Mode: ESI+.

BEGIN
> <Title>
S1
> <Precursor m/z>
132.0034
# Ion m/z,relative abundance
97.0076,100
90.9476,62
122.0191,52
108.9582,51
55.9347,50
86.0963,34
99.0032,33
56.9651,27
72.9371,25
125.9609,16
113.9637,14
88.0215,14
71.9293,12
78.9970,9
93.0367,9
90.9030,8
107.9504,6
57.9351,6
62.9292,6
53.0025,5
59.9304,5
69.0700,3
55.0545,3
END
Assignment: Unknown. Elutes at 4.7 min.

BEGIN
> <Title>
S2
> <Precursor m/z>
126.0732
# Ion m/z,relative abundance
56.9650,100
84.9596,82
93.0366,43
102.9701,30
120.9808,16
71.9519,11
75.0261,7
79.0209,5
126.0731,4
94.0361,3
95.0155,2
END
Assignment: No confident match or formula. Elutes at 5.1 min.

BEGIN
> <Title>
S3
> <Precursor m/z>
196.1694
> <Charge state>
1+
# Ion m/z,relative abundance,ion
196.1695,100,C12H22NO+ (precursor)
55.0545,18,C4H7+
67.0543,13,C5H7+
81.0699,10,C6H9+
95.0856,9,C7H11+
69.0700,7,C5H9+
84.0443,6,C4H6NO+
79.0542,5,C6H7+
93.0701,2,C7H9+
55.0181,2,C3H3O+
56.0497,2,C3H6N+
70.0651,1,C4H8N+
83.0856,1,C6H11+
84.0808,1,C5H10N+
51.0232,1,C4H3+
57.0702,1,C4H9+
53.0390,1,C4H5+
53.0024,1,C3HO+
119.0847,1,C9H11+ (loss of C3H11NO)
91.0542,1,C7H7+
56.9649,1,
109.1017,1,C8H13+ (loss of C4H9NO)
86.9530,1,
50.9800,1,
END
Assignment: C12H22NO+; most likely C12H21NO as [M+H]+. No structure assigned. Confidence 0.75. Elutes at 5.1 min.
Possible structures for C12H21NO [M+H]+ (probability): 0.17 5-[(E)-oct-1-enyl]pyrrolidin-2-one, CCCCCCC=CC1CCC(=O)N1; 0.83 something else

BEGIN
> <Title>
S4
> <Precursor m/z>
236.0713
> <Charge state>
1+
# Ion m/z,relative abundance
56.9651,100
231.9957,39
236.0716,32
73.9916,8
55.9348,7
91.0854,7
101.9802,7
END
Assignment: No confident match or formula. Elutes at 4.6 min.

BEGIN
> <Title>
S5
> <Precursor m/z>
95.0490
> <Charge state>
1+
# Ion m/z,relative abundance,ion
95.0491,100,C6H7O+ (precursor)
51.0233,50,C4H3+ (loss of C2H4O)
53.0390,17,C4H5+ (loss of C2H2O)
50.0155,14,C4H2+•
77.0386,5,C6H5+ (loss of H2O)
67.0542,4,C5H7+ (loss of CO)
53.0025,4,C3HO+ (loss of C3H6)
71.0293,3,
52.0266,2,
55.0182,2,C3H3O+ (loss of C3H4)
55.0546,2,
54.9613,2,
END
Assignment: Composition C6H7O+; not identified further. Class: Phenols. Possibly formed in the source. Confidence 1.00. Elutes at 4.8 min.

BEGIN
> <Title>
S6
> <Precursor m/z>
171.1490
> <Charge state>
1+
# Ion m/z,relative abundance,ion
72.0444,100,C3H6NO+ (loss of C6H13N)
55.0546,70,C4H7+
171.1487,62,C9H19N2O+ (precursor)
89.0709,58,C3H9N2O+ (loss of C6H10)
55.9347,19,
83.0854,16,C6H11+ (loss of C3H8N2O)
148.9770,15,
95.0488,14,
71.9293,14,
97.0076,14,
125.9609,13,
56.9651,12,
53.0026,12,C3HO+
69.0701,10,C5H9+
57.0701,8,C4H9+
107.9501,7,
50.0154,4,
72.9371,4,
130.9661,4,
53.0390,4,
84.0448,4,
55.0182,4,
141.0005,3,
51.0233,3,
148.0179,3,
105.0447,3,
130.0087,2,
97.0642,2,
END
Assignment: C9H19N2O+; most likely C9H18N2O as [M+H]+. No structure assigned. Confidence 0.95. Elutes at 4.6 min.
Possible structures for C9H18N2O [M+H]+ (probability): 0.31 3-Cyclohexyl-1,1-dimethylurea, CN(C)C(=O)NC1CCCCC1; 0.03 N,N,4,4,6-pentamethyl-5,6-dihydro-1,3-oxazin-2-amine, CC1CC(C)(C)N=C(N(C)C)O1; 0.66 something else

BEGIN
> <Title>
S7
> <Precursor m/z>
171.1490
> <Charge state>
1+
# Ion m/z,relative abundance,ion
72.0444,100,C3H6NO+ (loss of C6H13N)
55.0545,74,C4H7+
171.1481,63,C9H19N2O+ (precursor)
89.0709,53,C3H9N2O+ (loss of C6H10)
148.9770,21,
55.9347,20,
83.0853,19,C6H11+ (loss of C3H8N2O)
69.0700,13,C5H9+
95.0489,13,
56.9651,12,
53.0025,11,C3HO+
71.9293,10,
53.0389,10,C4H5+
57.0702,6,C4H9+
97.0073,5,
125.9610,5,
55.0181,4,
51.0232,4,
72.9371,4,
67.0543,3,
84.0442,3,
88.9523,3,
56.0582,3,
160.1868,3,
148.0190,3,
130.9667,2,
167.1986,2,
END
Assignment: C9H19N2O+; most likely C9H18N2O as [M+H]+. No structure assigned. Confidence 0.95. Elutes at 5.4 min.
Possible structures for C9H18N2O [M+H]+ (probability): 0.31 3-Cyclohexyl-1,1-dimethylurea, CN(C)C(=O)NC1CCCCC1; 0.03 N,N,4,4,6-pentamethyl-5,6-dihydro-1,3-oxazin-2-amine, CC1CC(C)(C)N=C(N(C)C)O1; 0.66 something else

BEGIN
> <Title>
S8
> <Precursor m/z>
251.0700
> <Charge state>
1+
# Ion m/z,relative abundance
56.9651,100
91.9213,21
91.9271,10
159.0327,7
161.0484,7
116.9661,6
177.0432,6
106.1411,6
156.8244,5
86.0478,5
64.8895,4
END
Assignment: No confident match or formula. Elutes at 5.0 min.

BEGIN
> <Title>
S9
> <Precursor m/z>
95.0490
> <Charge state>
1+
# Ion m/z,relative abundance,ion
95.0491,100,C6H7O+ (precursor)
51.0233,68,C4H3+ (loss of C2H4O)
53.0389,22,C4H5+ (loss of C2H2O)
50.0156,21,C4H2+•
77.0387,13,C6H5+ (loss of H2O)
67.0544,11,C5H7+ (loss of CO)
53.0026,11,C3HO+ (loss of C3H6)
71.0292,5,
55.0546,4,
56.9651,3,
58.9983,3,
52.0266,3,
68.0140,2,
65.0389,2,
55.0182,2,
END
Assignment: Composition C6H7O+; not identified further. Class: Phenols. Possibly formed in the source. Confidence 1.00. Elutes at 5.2 min.

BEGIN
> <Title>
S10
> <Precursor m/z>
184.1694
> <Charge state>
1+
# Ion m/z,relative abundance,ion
184.1696,100,C11H22NO+ (precursor)
55.0546,22,C4H7+
69.0700,13,C5H9+
57.0702,12,C4H9+
55.9347,11,
56.9651,8,
72.9371,6,
53.0026,5,C3HO+
113.9637,5,
83.0856,5,C6H11+
81.0699,5,C6H9+
137.9708,5,
84.9597,4,
55.0182,4,C3H3O+
67.0543,4,C5H7+
79.0540,2,C6H7+
155.9815,2,
90.9474,2,
131.9743,2,
95.0491,2,C6H7O+ (loss of C5H15N)
50.0154,1,
102.0915,1,C5H12NO+ (loss of C6H10)
53.9394,1,
119.9601,1,
71.0856,1,C5H11+
56.9426,1,
51.0233,1,C4H3+
117.1411,1,
END
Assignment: Composition C11H22NO+; not identified further. Confidence 0.98. Elutes at 5.3 min.

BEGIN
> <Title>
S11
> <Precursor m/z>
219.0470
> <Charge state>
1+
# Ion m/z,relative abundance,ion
95.0491,100,C6H7O+
51.0233,60,C4H3+
53.0389,50,C4H5+
141.0004,48,C6H5O2S+ from *S(=O)(=O)c1ccccc1
219.0472,45,C12H11O2S+ (precursor)
50.0154,42,C4H2+•
105.0447,26,
56.9651,13,
63.9425,11,
77.0387,7,C6H5+ phenyl
96.0525,6,
194.9431,6,
END
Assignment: [M+H]+ of C12H10O2S: Diphenylsulfone, O=S(=O)(c1ccccc1)c1ccccc1. Class: Benzene and substituted derivatives. Confidence 0.93. Elutes at 4.8 min.
Possible structures for C12H10O2S [M+H]+ (probability): 0.93 Diphenylsulfone, O=S(=O)(c1ccccc1)c1ccccc1; 0.07 something else

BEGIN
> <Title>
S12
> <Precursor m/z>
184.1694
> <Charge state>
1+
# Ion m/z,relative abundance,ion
184.1696,100,C11H22NO+ (precursor)
55.0546,18,C4H7+
69.0699,14,C5H9+
57.0701,9,C4H9+
55.9347,8,
56.9650,8,
72.9372,6,
53.0026,5,C3HO+
83.0853,5,C6H11+
81.0698,5,C6H9+
113.9637,5,
137.9707,3,
90.9476,3,
53.0389,3,C4H5+
67.0544,3,C5H7+
55.0181,2,C3H3O+
95.0489,2,C6H7O+ (loss of C5H15N)
105.0340,2,
57.9350,2,
84.9595,2,
131.9744,2,
51.0232,2,C4H3+
102.0915,1,C5H12NO+ (loss of C6H10)
159.9683,1,
56.0495,1,C3H6N+
END
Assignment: Composition C11H22NO+; not identified further. Confidence 0.98. Elutes at 4.9 min.

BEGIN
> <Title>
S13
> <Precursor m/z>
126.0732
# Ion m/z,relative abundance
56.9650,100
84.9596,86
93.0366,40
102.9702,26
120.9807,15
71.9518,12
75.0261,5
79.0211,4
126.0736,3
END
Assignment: No confident match or formula. Elutes at 4.8 min.

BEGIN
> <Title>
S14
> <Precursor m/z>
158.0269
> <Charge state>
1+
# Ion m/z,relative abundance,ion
95.0491,100,C6H7O+ (loss of HNOS)
53.0389,47,C4H5+
50.0155,40,C4H2+•
51.0233,35,C4H3+
141.0004,27,
97.0075,26,
105.0448,20,
125.0025,19,
77.0385,16,C6H5+ (loss of H3NO2S)
55.9347,10,
96.0526,7,
53.0025,5,
65.0025,5,C4HO+ (loss of C2H7NOS)
81.0335,4,C5H5O+ (loss of CH3NOS)
106.9920,2,
END
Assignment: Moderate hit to Benzenesulfonamide, S(N)(=O)(=O)c1ccccc1; C6H7NO2S as [M+H]+. The formula is firmer than the structure. Elutes at 4.6 min.

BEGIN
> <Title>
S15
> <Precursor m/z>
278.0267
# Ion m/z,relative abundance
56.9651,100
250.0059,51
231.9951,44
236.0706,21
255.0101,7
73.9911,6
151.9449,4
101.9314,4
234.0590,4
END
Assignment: No confident match or formula. Elutes at 4.7 min.

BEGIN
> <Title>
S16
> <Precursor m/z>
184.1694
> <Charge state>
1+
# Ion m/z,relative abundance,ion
184.1695,100,C11H22NO+ (precursor)
55.0545,21,C4H7+
69.0699,13,C5H9+
55.9347,9,
57.0702,9,C4H9+
56.9650,8,
83.0855,6,C6H11+
72.9371,6,
53.0025,5,C3HO+
90.9477,5,
67.0542,4,C5H7+
113.9633,2,
55.0180,2,C3H3O+
81.0698,2,C6H9+
79.0542,2,C6H7+
58.0652,1,C3H8N+
95.0493,1,C6H7O+ (loss of C5H15N)
98.0966,1,C6H12N+ (loss of C5H10O)
56.9426,1,
51.0232,1,C4H3+
137.9711,1,
84.9595,1,
102.0910,1,C5H12NO+ (loss of C6H10)
71.0856,1,C5H11+
131.9736,1,
57.9351,1,
133.8647,1,
53.0389,1,C4H5+
END
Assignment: Composition C11H22NO+; not identified further. Confidence 0.98. Elutes at 4.5 min.

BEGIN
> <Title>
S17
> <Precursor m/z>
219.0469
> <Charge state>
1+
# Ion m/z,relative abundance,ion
95.0491,100,C6H7O+
51.0233,65,C4H3+
219.0468,44,C12H11O2S+ (precursor)
53.0389,39,C4H5+
141.0003,33,C6H5O2S+ from *S(=O)(=O)c1ccccc1
50.0155,29,C4H2+•
56.9651,21,
105.0450,10,
172.9542,5,
101.9781,5,
77.0385,5,C6H5+ phenyl
194.9434,5,
53.0026,4,
END
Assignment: [M+H]+ of C12H10O2S: Diphenylsulfone, O=S(=O)(c1ccccc1)c1ccccc1. Class: Benzene and substituted derivatives. Confidence 0.93. Elutes at 5.2 min.
Possible structures for C12H10O2S [M+H]+ (probability): 0.93 Diphenylsulfone, O=S(=O)(c1ccccc1)c1ccccc1; 0.07 something else

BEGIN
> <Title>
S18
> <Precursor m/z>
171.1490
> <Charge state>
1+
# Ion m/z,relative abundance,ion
72.0444,100,C3H6NO+ (loss of C6H13N)
171.1486,85,C9H19N2O+ (precursor)
55.0546,74,C4H7+
89.0708,56,C3H9N2O+ (loss of C6H10)
83.0855,22,C6H11+ (loss of C3H8N2O)
55.9348,17,
69.0699,17,C5H9+
56.9652,9,
148.9774,9,
71.9293,8,
97.0078,8,
72.9373,7,
91.9211,5,
125.9605,5,
53.0392,5,C4H5+
51.0233,4,
END
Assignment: C9H19N2O+; most likely C9H18N2O as [M+H]+. No structure assigned. Confidence 0.96. Elutes at 5.0 min.
Possible structures for C9H18N2O [M+H]+ (probability): 0.39 3-Cyclohexyl-1,1-dimethylurea, CN(C)C(=O)NC1CCCCC1; 0.61 something else

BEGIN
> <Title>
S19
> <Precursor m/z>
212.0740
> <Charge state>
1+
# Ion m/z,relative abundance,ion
95.0491,100,C6H7O+
51.0233,67,C4H3+
141.0004,57,C6H5O2S+ (loss of C4H9N)
53.0389,56,C4H5+
50.0156,50,C4H2+•
212.0740,33,C10H14NO2S+ (precursor)
70.0652,30,C4H8N+
56.9651,24,
170.0276,11,C7H8NO2S+ (loss of C3H6)
77.0385,9,C6H5+
55.0545,9,C4H7+
71.0733,8,
84.9596,8,
105.0446,7,
145.1190,6,
63.9940,5,
END
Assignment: Best ion formula, uncertain: C10H14NO2S+. Confidence 0.54. Elutes at 4.8 min.
Possible structures for C10H13NO2S [M+H]+ (probability): 0.44 1-(benzenesulfonyl)pyrrolidine, O=S(=O)(c1ccccc1)N1CCCC1; 0.56 something else

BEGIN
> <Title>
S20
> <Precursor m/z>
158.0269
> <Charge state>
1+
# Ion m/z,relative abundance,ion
95.0491,100,C6H7O+ (loss of HNOS)
53.0389,48,C4H5+
50.0155,40,C4H2+•
141.0005,34,
51.0233,33,C4H3+
97.0076,22,
105.0447,19,
125.0023,17,
77.0386,15,C6H5+ (loss of H3NO2S)
55.9348,6,
96.0526,6,
53.0026,2,
106.9919,2,
81.0337,2,C5H5O+ (loss of CH3NOS)
72.9372,2,
END
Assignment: Formula C6H7NO2S, ion [M+H]+. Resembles Benzenesulfonamide (NS(=O)(=O)c1ccccc1) but not peak for peak; possibly an isomer. Elutes at 5.0 min.

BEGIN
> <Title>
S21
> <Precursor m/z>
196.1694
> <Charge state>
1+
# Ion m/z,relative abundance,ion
196.1695,100,C12H22NO+ (precursor)
55.0546,16,C4H7+
67.0543,12,C5H7+
95.0855,8,C7H11+
81.0698,8,C6H9+
69.0697,7,C5H9+
84.0443,6,C4H6NO+
79.0543,4,C6H7+
70.0654,3,C4H8N+
53.0025,2,C3HO+
93.0699,2,C7H9+
83.0854,2,C6H11+
56.9650,2,
55.0182,2,C3H3O+
56.0497,2,C3H6N+
57.0701,1,C4H9+
84.0808,1,C5H10N+
53.0389,1,C4H5+
65.0388,1,C5H5+
51.0232,1,C4H3+
50.0156,1,
145.1396,1,
55.9346,1,
END
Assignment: C12H22NO+; most likely C12H21NO as [M+H]+. No structure assigned. Confidence 0.75. Elutes at 4.7 min.
Possible structures for C12H21NO [M+H]+ (probability): 0.16 5-[(E)-oct-1-enyl]pyrrolidin-2-one, CCCCCCC=CC1CCC(=O)N1; 0.84 something else

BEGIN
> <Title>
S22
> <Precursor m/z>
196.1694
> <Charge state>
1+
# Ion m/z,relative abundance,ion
196.1696,100,C12H22NO+ (precursor)
55.0545,17,C4H7+
67.0543,14,C5H7+
81.0698,11,C6H9+
95.0854,9,C7H11+
84.0444,6,C4H6NO+
79.0543,5,C6H7+
69.0700,5,C5H9+
93.0701,3,C7H9+
91.9228,2,
57.0702,2,C4H9+
70.0653,2,C4H8N+
55.0180,2,C3H3O+
56.0497,1,C3H6N+
53.0390,1,C4H5+
53.0025,1,C3HO+
83.0856,1,C6H11+
98.0601,1,C5H8NO+ (loss of C7H14)
91.0538,1,C7H7+
105.0699,1,C8H9+ (loss of C4H13NO)
112.1126,1,C7H14N+ (loss of C5H8O)
51.0233,1,C4H3+
71.0690,1,
79.0502,1,
56.9651,1,
END
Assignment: C12H22NO+; most likely C12H21NO as [M+H]+. No structure assigned. Confidence 0.74. Elutes at 5.5 min.
Possible structures for C12H21NO [M+H]+ (probability): 0.16 5-[(E)-oct-1-enyl]pyrrolidin-2-one, CCCCCCC=CC1CCC(=O)N1; 0.84 something else

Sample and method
Sample origin: Homo sapiens
Acquired on: Q Exactive
Study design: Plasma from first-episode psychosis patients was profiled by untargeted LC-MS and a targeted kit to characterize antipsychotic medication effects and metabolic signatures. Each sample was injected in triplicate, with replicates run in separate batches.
Material: plasma
Clinical group: first episode psychosis
Title: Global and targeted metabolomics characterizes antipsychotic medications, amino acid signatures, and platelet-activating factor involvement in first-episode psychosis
